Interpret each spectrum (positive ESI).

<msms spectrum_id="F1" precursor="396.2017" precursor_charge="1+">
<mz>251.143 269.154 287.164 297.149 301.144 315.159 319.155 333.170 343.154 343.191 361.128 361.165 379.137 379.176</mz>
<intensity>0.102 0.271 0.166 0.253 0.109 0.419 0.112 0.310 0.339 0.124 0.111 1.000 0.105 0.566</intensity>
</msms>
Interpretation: Ion C20H30NO7+, likely [M+NH4]+ of C20H26O7; structure open. (p = 0.98). RT = 389 s.
Fragment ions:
  251.143 C18H19O+
  269.154 C18H21O2+
  287.164 C18H23O3+
  297.149 C19H21O3+ loss of CH9NO4
  301.144 C18H21O4+ loss of C2H9NO3
  315.159 C19H23O4+ loss of CH7NO3
  319.155 C18H23O5+ loss of C2H7NO2
  333.170 C19H25O5+ loss of CH5NO2
  343.154 C20H23O5+ loss of 2 H2O + NH3
  361.165 C20H25O6+ loss of H2O + NH3
  379.176 C20H27O7+ loss of NH3

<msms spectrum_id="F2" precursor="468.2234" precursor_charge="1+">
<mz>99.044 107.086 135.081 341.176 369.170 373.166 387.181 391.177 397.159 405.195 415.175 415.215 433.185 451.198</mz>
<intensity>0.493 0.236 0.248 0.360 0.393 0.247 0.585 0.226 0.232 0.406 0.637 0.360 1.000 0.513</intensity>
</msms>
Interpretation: Composition C23H34NO9+; not identified further. (p = 1.00). RT = 389 s.
Fragment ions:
  99.044 C5H7O2+
  107.086 C8H11+
  135.081 C9H11O+
  341.176 C21H25O4+
  369.170 C22H25O5+ loss of CH9NO4
  373.166 C21H25O6+ loss of C2H9NO3
  387.181 C22H27O6+ loss of CH7NO3
  415.175 C23H27O7+ loss of 2 H2O + NH3
  433.185 C23H29O8+ loss of H2O + NH3
  451.198 C23H31O9+ loss of NH3

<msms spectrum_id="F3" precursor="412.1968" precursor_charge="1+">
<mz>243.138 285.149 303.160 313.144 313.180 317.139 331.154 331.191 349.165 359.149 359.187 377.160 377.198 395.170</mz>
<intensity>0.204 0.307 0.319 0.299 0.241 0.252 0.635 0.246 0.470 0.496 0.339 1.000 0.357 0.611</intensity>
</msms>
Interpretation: Ion C20H30NO8+, likely [M+NH4]+ of C20H26O8; structure open. (p = 0.95). RT = 390 s.
Fragment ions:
  243.138 C16H19O2+
  285.149 C18H21O3+
  303.160 C18H23O4+
  313.144 C19H21O4+ loss of CH9NO4
  317.139 C18H21O5+ loss of C2H9NO3
  331.154 C19H23O5+ loss of CH7NO3
  349.165 C19H25O6+ loss of CH5NO2
  359.149 C20H23O6+ loss of 2 H2O + NH3
  377.160 C20H25O7+ loss of H2O + NH3
  395.170 C20H27O8+ loss of NH3

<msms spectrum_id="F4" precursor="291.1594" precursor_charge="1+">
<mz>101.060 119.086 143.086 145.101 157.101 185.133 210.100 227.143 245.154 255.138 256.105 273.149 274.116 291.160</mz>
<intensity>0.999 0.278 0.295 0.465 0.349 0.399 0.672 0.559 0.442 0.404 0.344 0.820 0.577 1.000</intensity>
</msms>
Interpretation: Composition C17H23O4+; not identified further. May be an in-source fragment. (p = 1.00). RT = 390 s.
Fragment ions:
  101.060 C5H9O2+
  119.086 C9H11+
  143.086 C11H11+
  145.101 C11H13+
  157.101 C12H13+
  185.133 C14H17+
  227.143 C16H19O+ loss of CH2O2 + H2O
  245.154 C16H21O2+ loss of CH2O2
  255.138 C17H19O2+ loss of 2 H2O
  273.149 C17H21O3+ loss of H2O
  291.160 C17H23O4+ precursor

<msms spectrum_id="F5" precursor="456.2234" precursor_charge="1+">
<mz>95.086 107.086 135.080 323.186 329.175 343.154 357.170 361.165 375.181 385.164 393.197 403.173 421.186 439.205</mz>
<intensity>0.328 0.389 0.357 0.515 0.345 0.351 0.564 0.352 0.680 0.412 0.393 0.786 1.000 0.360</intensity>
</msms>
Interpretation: Ion C22H34NO9+, likely [M+NH4]+ of C22H30O9; structure open. (p = 0.96). RT = 391 s.
Fragment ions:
  95.086 C7H11+
  107.086 C8H11+
  135.080 C9H11O+
  323.186 C18H27O5+
  329.175 C20H25O4+
  343.154 C20H23O5+
  357.170 C21H25O5+ loss of CH9NO4
  361.165 C20H25O6+ loss of C2H9NO3
  375.181 C21H27O6+ loss of CH7NO3
  385.164 C22H25O6+ loss of H9NO3
  421.186 C22H29O8+ loss of H2O + NH3

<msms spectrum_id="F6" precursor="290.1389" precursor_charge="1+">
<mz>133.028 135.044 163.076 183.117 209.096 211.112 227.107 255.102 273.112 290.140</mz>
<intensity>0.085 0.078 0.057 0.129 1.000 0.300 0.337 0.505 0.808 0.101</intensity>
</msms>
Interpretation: Ion C16H20NO4+, likely [M+NH4]+ of C16H16O4; structure open. (p = 0.88). RT = 392 s.
Fragment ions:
  133.028 C8H5O2+
  135.044 C8H7O2+
  163.076 C10H11O2+
  183.117 C14H15+
  209.096 C15H13O+ loss of CH7NO3
  211.112 C15H15O+ loss of CH5NO3
  227.107 C15H15O2+ loss of CH5NO2
  255.102 C16H15O3+ loss of H2O + NH3
  273.112 C16H17O4+ loss of NH3
  290.140 C16H20NO4+ precursor

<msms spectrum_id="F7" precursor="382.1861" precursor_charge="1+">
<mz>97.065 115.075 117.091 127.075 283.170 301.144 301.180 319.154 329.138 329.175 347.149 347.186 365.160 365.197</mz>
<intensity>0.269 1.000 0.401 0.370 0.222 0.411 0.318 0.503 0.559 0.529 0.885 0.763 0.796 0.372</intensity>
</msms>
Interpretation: Ion C19H28NO7+, likely [M+NH4]+ of C19H24O7; structure open. (p = 0.92). RT = 392 s.
Fragment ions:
  97.065 C6H9O+
  115.075 C6H11O2+
  117.091 C6H13O2+
  127.075 C7H11O2+
  301.144 C18H21O4+ loss of CH7NO3
  319.154 C18H23O5+ loss of CH5NO2
  329.138 C19H21O5+ loss of 2 H2O + NH3
  347.149 C19H23O6+ loss of H2O + NH3
  365.160 C19H25O7+ loss of NH3

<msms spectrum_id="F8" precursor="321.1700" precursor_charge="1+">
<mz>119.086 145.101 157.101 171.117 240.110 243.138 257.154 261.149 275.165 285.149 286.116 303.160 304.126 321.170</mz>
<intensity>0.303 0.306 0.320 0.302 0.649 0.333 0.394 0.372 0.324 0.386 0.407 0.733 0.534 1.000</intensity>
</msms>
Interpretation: Composition C18H25O5+; not identified further. (p = 0.98). RT = 392 s.
Fragment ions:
  119.086 C9H11+
  145.101 C11H13+
  157.101 C12H13+
  171.117 C13H15+
  243.138 C16H19O2+ loss of C2H6O3
  257.154 C17H21O2+ loss of CH2O2 + H2O
  261.149 C16H21O3+ loss of C2H4O2
  275.165 C17H23O3+ loss of CH2O2
  285.149 C18H21O3+ loss of 2 H2O
  303.160 C18H23O4+ loss of H2O
  321.170 C18H25O5+ precursor

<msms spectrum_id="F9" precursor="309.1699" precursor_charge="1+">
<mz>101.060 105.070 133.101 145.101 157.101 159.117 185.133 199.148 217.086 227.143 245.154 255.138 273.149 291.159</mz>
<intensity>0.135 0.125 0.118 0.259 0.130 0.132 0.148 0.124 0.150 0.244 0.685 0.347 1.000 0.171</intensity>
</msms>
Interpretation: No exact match. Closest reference: 5,8-Dihydroxy-3,5,8-trimethyl-4a,5,6,7,7a,8,9,9a-octahydroazuleno[6,5-b]furan-2(4H)-one, CC1=C2CC3C(CCC3(C)O)C(C)(O)CC2OC1=O ([M+H]+ 267.1591), shifted by +42.0106 (+C2H2O). Ion C17H25O5+, neutral C17H24O5. The link is tentative. RT = 393 s.
Fragment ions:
  105.070 C8H9+
  133.101 C10H13+
  145.101 C11H13+
  157.101 C12H13+
  159.117 C12H15+
  185.133 C14H17+
  227.143 C16H19O+ loss of CH6O4
  245.154 C16H21O2+ loss of CH2O2 + H2O
  255.138 C17H19O2+ loss of 3 H2O
  273.149 C17H21O3+ loss of 2 H2O
  291.159 C17H23O4+ loss of H2O

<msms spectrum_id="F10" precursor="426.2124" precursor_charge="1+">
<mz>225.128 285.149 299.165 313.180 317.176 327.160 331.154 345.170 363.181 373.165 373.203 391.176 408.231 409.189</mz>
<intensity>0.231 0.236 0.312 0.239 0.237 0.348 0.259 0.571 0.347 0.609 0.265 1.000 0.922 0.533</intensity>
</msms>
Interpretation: Ion C21H32NO8+, likely [M+NH4]+ of C21H28O8; structure open. (p = 0.95). RT = 394 s.
Fragment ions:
  225.128 C16H17O+
  285.149 C18H21O3+
  299.165 C19H23O3+
  313.180 C20H25O3+
  317.176 C19H25O4+
  327.160 C20H23O4+ loss of CH9NO4
  331.154 C19H23O5+ loss of C2H9NO3
  345.170 C20H25O5+ loss of CH7NO3
  363.181 C20H27O6+ loss of CH5NO2
  373.165 C21H25O6+ loss of 2 H2O + NH3
  391.176 C21H27O7+ loss of H2O + NH3

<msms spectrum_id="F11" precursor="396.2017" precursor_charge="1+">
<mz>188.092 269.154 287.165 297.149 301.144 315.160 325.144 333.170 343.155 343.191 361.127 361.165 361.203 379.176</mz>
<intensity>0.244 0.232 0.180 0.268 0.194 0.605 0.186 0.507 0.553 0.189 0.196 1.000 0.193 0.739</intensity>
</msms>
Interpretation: Composition C20H30NO7+; not identified further. (p = 1.00). RT = 395 s.
Fragment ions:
  188.092 C8H14NO4+
  269.154 C18H21O2+
  287.165 C18H23O3+
  297.149 C19H21O3+ loss of CH9NO4
  301.144 C18H21O4+ loss of C2H9NO3
  315.160 C19H23O4+ loss of CH7NO3
  325.144 C20H21O4+ loss of H9NO3
  333.170 C19H25O5+ loss of CH5NO2
  343.155 C20H23O5+ loss of 2 H2O + NH3
  361.165 C20H25O6+ loss of H2O + NH3
  379.176 C20H27O7+ loss of NH3

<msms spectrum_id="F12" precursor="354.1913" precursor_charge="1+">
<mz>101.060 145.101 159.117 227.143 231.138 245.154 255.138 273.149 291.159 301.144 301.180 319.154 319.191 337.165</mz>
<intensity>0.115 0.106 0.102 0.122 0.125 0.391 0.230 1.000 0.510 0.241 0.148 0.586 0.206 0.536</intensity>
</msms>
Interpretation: Ion C18H28NO6+, likely [M+NH4]+ of C18H24O6; structure open. (p = 0.97). RT = 395 s.
Fragment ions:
  101.060 C5H9O2+
  145.101 C11H13+
  159.117 C12H15+
  227.143 C16H19O+
  231.138 C15H19O2+
  245.154 C16H21O2+
  255.138 C17H19O2+ loss of CH9NO4
  273.149 C17H21O3+ loss of CH7NO3
  291.159 C17H23O4+ loss of CH5NO2
  301.144 C18H21O4+ loss of 2 H2O + NH3
  319.154 C18H23O5+ loss of H2O + NH3
  337.165 C18H25O6+ loss of NH3

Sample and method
Source given for the study: environmental samples
Instrument: Q Exactive
Preparation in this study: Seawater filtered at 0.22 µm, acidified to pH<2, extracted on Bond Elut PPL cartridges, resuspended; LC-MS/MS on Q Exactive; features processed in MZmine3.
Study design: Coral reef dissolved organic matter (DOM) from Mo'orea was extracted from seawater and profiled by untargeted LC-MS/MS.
Method: Q Exactive LC-MS/MS, PPL extract
Setting: coral reef, Mo'orea
Material: seawater DOM (PPL extract)
Data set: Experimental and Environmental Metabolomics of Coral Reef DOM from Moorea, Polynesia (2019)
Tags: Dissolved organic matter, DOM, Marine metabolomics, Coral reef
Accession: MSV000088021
